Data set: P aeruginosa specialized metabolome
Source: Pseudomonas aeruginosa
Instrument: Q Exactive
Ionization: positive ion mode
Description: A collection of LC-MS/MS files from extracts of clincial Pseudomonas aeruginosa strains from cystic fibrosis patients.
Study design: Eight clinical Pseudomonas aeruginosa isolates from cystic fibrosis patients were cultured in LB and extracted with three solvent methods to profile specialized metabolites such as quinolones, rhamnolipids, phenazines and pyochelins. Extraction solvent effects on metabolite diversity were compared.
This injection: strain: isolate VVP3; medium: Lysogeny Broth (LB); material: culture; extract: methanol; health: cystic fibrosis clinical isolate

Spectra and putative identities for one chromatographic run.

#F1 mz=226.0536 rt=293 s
208.0426 100 (C10H10NO2S+ (loss of H2O)) | 120.0444 84 (C7H6NO+) | 178.0320 64 (C9H8NOS+ (loss of CH4O2)) | 226.0530 63 (C10H12NO3S+ (precursor)) | 190.0316 9 (C10H8NOS+ (loss of 2 H2O))
61.0108 7 (C2H5S+) | 89.0055 6 (C3H5OS+) | 150.0370 5 (C8H8NS+ (loss of C2H4O3)) | 117.9796 5 | 161.9694 4
116.9719 3 | 70.9950 3 | 58.9952 2
Identity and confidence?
Ion C10H12NO3S+, likely [M+H]+ of C10H11NO3S; structure open. Estimated probability 0.96.
Ranked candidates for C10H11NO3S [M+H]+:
OCC1N=C(c2ccccc2O)SC1O (in silico), p=5%
Oc1ccccc1C1=NC(C(O)O)CS1 (in silico), p=4%
OCC1(O)CSC(c2ccccc2O)=N1 (in silico), p=3%
something else, p=88%

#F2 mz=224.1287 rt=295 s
224.1279 100 (C12H18NO3+ (precursor)) | 93.0699 52 (C7H9+) | 165.0548 41 (C9H9O3+ (loss of C3H9N)) | 121.0648 22 (C8H9O+) | 79.0543 18 (C6H7+)
58.0654 14 (C3H8N+) | 91.0542 12 (C7H7+) | 155.9748 9 | 200.9727 8 | 159.9690 7
60.0809 6 (C3H10N+) | 113.9639 6 | 95.0491 6 (C6H7O+) | 177.9565 5 | 119.0492 5 (C8H7O+)
131.9743 4 | 132.9585 3 | 141.9587 3
Which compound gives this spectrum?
Ion formula C12H18NO3+; adduct and structure open. Estimated probability 1.00.

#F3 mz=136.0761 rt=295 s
118.0651 100 (C8H8N+ (loss of H2O)) | 136.0757 49 (C8H10NO+ (precursor)) | 91.0542 15 (C7H7+ (loss of CH3NO)) | 94.0651 13 (C6H8N+ (loss of C2H2O)) | 117.0574 3
What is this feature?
Ion formula C8H10NO+; adduct and structure open. Estimated probability 1.00.

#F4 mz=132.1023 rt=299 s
86.0964 100 (C5H12N+ (loss of CH2O2)) | 97.0095 20 | 98.0072 18 | 88.0042 10 | 89.0018 10
69.0699 4 | 115.9641 3 | 107.0125 3 | 106.0149 3 | 117.9594 2
Which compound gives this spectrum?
Ion C6H14NO2+, likely [M+H]+ of C6H13NO2; structure open. Likely class: Carboxylic acids and derivatives. Estimated probability 1.00.
Ranked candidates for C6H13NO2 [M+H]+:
Leucine, CC(C)CC(N)C(=O)O, p=13%
Isoleucine, CCC(C)C(N)C(=O)O, p=6%
Norleucine, CCCCC(N)C(=O)O, p=4%
something else, p=77%

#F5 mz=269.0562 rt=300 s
269.0555 100 (C14H9N2O4+ (precursor)) | 179.0602 18 (C12H7N2+ (loss of C2H2O4)) | 251.0443 17 | 212.0576 5 (C12H8N2O2+•) | 194.0477 5
211.0499 4 (C12H7N2O2+ (loss of C2H2O2)) | 226.0364 4 | 223.0500 3 (C13H7N2O2+ (loss of CH2O2)) | 241.0600 1 (C13H9N2O3+ (loss of CO)) | 155.0599 1 (C10H7N2+)
207.0551 1 | 142.0523 1 | 197.0706 1 (C12H9N2O+ (loss of C2O3)) | 170.0474 1 | 147.0551 1
55.0181 1 | 244.0493 1
What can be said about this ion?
Tentative: Phenazine-1,6-dicarboxylic acid (C14H8N2O4, [M+H]+), c1(C(=O)O)cccc2nc3c(C(=O)O)cccc3nc12, or a close isomer. (Diazanaphthalenes)
